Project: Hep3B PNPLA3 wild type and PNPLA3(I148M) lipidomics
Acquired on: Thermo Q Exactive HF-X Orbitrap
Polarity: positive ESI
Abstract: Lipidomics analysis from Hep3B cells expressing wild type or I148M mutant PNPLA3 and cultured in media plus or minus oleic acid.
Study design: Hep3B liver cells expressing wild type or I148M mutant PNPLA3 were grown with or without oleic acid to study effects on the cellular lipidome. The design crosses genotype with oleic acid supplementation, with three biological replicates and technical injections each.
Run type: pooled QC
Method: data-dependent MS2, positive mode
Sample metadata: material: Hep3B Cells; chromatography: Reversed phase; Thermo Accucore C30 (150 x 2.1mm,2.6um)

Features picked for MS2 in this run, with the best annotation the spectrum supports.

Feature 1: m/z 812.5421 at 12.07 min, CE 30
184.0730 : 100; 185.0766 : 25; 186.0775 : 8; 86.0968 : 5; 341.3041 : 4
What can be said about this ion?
Lipid PS 38:4 (C44H78NO10P, [M+H]+); chains and positions are not fixed. (p = 0.91).
Annotated peaks: 184.0730 C5H15NO4P+ | 86.0968 C5H12N+

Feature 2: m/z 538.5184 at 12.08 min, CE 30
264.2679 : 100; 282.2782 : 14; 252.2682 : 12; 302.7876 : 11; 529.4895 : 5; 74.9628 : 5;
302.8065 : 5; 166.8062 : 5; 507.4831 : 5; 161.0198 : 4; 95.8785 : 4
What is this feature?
Head-group and chain ions give ceramide: Cer 18:1;O2/16:0, C34H67NO3, [M+H]+.
Annotated peaks: 252.2682 C17H34N+

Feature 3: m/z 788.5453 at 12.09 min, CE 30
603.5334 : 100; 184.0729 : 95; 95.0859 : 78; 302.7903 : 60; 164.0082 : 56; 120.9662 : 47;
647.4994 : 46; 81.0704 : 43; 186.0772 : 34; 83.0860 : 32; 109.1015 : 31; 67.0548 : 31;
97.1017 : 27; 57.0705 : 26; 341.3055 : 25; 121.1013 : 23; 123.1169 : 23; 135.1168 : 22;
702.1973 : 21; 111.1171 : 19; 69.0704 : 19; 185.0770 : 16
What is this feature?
Fragments are those of a phosphatidylserine. Mass fits PS 36:2, C42H78NO10P, as [M+H]+.
Annotated peaks: 341.3055 C21H41O3+ | 186.0772 C8H12NO4+ | 135.1168 C10H15+ | 123.1169 C9H15+ | 121.1013 C9H13+ | 111.1171 C8H15+ | 109.1015 C8H13+ | 97.1017 C7H13+ | 95.0859 C7H11+ | 83.0860 C6H11+ | 81.0704 C6H9+ | 69.0704 C5H9+ | 67.0548 C5H7+ | 57.0705 C4H9+

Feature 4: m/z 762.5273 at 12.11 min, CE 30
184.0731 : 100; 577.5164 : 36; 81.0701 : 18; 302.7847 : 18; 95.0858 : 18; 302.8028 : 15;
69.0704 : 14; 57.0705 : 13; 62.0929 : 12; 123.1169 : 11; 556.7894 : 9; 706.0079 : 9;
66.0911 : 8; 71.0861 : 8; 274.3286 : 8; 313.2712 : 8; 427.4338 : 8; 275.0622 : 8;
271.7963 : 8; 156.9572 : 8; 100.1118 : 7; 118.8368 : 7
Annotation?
Likely formula C40H76NO10P ([M+H]+, ion C40H77NO10P+). Likely class: Glycerophospholipids. (p = 1.00).
Annotated peaks: 184.0731 C5H15NO4P+ | 123.1169 C9H15+ | 100.1118 C6H14N+ | 95.0858 C7H11+ | 81.0701 C6H9+ | 71.0861 C5H11+ | 69.0704 C5H9+ | 57.0705 C4H9+

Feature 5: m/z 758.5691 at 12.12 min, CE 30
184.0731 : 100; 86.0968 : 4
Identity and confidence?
PC 34:2, C42H80NO8P, [M+H]+; phosphatidylcholine by its class-specific fragments.
Annotated peaks: 184.0731 C5H15NO4P+ | 86.0968 C5H12N+

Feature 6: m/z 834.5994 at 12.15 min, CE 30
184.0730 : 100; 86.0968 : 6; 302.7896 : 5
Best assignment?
phosphatidylcholine; PC 40:6; C48H84NO8P; [M+H]+.
Annotated peaks: 184.0730 C5H15NO4P+ | 86.0968 C5H12N+

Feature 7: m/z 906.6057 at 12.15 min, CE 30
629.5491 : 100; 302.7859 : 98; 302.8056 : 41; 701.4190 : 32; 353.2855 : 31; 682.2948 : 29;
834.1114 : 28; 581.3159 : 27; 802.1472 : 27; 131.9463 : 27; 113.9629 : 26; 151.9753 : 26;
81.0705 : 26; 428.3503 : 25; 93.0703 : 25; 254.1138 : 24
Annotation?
Lipid: PI 38:3 (C47H85O13P, [M+NH4]+).
Annotated peaks: 353.2855 C25H37O+ | 151.9753 C2H3NO5P+ | 93.0703 C7H9+ | 81.0705 C6H9+

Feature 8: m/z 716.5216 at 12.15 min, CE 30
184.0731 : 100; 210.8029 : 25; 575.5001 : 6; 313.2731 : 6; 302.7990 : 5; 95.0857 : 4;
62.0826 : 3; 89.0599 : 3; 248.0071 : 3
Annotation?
Ion formula C39H75NO8P+; adduct and structure open. Likely class: Glycerophospholipids. (p = 1.00).
Annotated peaks: 184.0731 C5H15NO4P+ | 95.0857 C7H11+

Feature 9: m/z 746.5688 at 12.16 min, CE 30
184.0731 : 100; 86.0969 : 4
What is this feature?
Likely formula C41H80NO8P ([M+H]+, ion C41H81NO8P+). (p = 0.97).
Annotated peaks: 184.0731 C5H15NO4P+

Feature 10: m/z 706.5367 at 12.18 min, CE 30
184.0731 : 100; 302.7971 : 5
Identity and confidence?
Lipid: PC 30:0 (C38H76NO8P, [M+H]+).
Annotated peaks: 184.0731 C5H15NO4P+

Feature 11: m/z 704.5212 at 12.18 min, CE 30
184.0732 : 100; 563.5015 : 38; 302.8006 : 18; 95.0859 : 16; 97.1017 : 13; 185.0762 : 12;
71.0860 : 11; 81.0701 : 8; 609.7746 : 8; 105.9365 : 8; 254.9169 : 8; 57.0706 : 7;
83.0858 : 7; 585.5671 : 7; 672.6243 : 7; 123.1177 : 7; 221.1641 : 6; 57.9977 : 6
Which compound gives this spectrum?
Ion formula C38H75NO8P+; adduct and structure open. Likely class: Glycerophospholipids. (p = 1.00).
Annotated peaks: 184.0732 C5H15NO4P+ | 123.1177 C9H15+ | 97.1017 C7H13+ | 95.0859 C7H11+ | 83.0858 C6H11+ | 81.0701 C6H9+ | 71.0860 C5H11+ | 57.0706 C4H9+

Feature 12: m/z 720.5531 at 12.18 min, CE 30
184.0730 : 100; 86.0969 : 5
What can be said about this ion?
phosphatidylcholine; PC 31:0; C39H78NO8P; [M+H]+.
Annotated peaks: 184.0730 C5H15NO4P+ | 86.0969 C5H12N+

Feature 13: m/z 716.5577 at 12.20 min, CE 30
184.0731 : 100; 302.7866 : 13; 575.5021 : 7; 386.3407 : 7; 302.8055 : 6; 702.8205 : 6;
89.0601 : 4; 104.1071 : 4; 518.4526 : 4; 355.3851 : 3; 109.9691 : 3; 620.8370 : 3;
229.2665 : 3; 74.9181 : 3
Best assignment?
Level 3: PC O-32:2 | C40H78NO7P | [M+H]+. Only the total of carbons and double bonds is known.
Annotated peaks: 184.0731 C5H15NO4P+

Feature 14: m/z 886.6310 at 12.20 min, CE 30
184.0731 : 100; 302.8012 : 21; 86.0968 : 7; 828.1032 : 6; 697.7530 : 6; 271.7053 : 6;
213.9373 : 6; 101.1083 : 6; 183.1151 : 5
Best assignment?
Level 3: PC 44:8 | C52H88NO8P | [M+H]+.
Annotated peaks: 184.0731 C5H15NO4P+ | 183.1151 C7H20O3P+ | 86.0968 C5H12N+

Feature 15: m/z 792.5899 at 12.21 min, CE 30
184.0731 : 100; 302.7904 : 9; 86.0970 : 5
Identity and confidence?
[M+H]+ of PC O-38:6, C46H82NO7P (rule-based lipid annotation).
Annotated peaks: 184.0731 C5H15NO4P+ | 86.0970 C5H12N+

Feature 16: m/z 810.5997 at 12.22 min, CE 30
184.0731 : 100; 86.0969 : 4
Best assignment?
PC 38:4, C46H84NO8P, [M+H]+; phosphatidylcholine by its class-specific fragments. Only the total of carbons and double bonds is known.
Annotated peaks: 184.0731 C5H15NO4P+ | 86.0969 C5H12N+

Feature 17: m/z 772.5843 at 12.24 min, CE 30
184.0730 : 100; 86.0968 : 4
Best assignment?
Likely formula C43H82NO8P ([M+H]+, ion C43H83NO8P+). (p = 0.99).
Annotated peaks: 184.0730 C5H15NO4P+ | 86.0968 C5H12N+

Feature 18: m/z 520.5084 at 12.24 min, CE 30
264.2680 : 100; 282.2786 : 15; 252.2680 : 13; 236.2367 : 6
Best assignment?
ceramide; Cer 18:1;O2/16:0; C34H67NO3; [M+H-H2O]+. Double-bond positions are not determined.

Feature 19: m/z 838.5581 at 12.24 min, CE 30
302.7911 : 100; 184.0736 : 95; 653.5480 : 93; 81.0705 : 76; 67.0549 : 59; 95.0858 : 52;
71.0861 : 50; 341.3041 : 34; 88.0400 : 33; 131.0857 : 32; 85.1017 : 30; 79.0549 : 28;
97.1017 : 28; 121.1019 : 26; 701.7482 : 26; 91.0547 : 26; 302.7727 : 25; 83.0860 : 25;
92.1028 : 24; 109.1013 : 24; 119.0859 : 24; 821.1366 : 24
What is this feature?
phosphatidylserine; PS 40:5; C46H80NO10P; [M+H]+.
Annotated peaks: 131.0857 C10H11+ | 121.1019 C9H13+ | 119.0859 C9H11+ | 109.1013 C8H13+ | 97.1017 C7H13+ | 95.0858 C7H11+ | 91.0547 C7H7+ | 88.0400 C3H6NO2+ | 85.1017 C6H13+ | 83.0860 C6H11+ | 81.0705 C6H9+ | 79.0549 C6H7+ | 71.0861 C5H11+ | 67.0549 C5H7+

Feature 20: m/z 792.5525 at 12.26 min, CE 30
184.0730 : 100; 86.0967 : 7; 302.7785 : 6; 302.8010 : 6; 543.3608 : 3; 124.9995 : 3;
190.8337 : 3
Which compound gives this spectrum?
Ion formula probably C45H79NO8P+.
Annotated peaks: 184.0730 C5H15NO4P+ | 86.0967 C5H12N+

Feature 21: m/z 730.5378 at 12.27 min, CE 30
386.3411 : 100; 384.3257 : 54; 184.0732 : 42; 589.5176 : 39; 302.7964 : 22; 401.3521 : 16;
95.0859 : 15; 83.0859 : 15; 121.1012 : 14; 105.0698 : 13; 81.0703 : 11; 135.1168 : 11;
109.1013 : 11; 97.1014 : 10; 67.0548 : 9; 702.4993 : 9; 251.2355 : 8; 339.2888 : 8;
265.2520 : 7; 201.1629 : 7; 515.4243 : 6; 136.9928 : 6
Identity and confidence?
Ion formula C40H77NO8P+; adduct and structure open. Likely class: Glycerophospholipids. (p = 0.97).
Annotated peaks: 515.4243 C30H60O4P+ | 184.0732 C5H15NO4P+ | 135.1168 C10H15+ | 121.1012 C9H13+ | 109.1013 C8H13+ | 105.0698 C8H9+ | 97.1014 C7H13+ | 95.0859 C7H11+ | 83.0859 C6H11+ | 81.0703 C6H9+ | 67.0548 C5H7+

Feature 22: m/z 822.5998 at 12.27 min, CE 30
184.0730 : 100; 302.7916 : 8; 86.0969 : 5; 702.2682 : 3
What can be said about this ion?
Ion formula C47H85NO8P+; adduct and structure open. Likely class: Glycerophospholipids. (p = 0.99).
Annotated peaks: 184.0730 C5H15NO4P+ | 86.0969 C5H12N+

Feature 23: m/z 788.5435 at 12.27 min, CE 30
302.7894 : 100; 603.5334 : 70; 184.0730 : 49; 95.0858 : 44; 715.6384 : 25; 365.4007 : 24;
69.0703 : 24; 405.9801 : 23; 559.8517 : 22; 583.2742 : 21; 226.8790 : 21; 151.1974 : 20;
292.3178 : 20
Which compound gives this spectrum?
Fragments are those of a phosphatidylserine. Mass fits PS 36:2, C42H78NO10P, as [M+H]+.
Annotated peaks: 95.0858 C7H11+ | 69.0703 C5H9+

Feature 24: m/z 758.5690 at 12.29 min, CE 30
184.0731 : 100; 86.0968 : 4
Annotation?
Lipid: PC 34:2 (C42H80NO8P, [M+H]+). Only the total of carbons and double bonds is known.
Annotated peaks: 184.0731 C5H15NO4P+

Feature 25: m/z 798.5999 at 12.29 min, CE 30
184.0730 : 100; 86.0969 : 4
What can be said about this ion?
Ion formula C45H85NO8P+; adduct and structure open. Likely class: Glycerophospholipids. (p = 1.00).
Annotated peaks: 184.0730 C5H15NO4P+
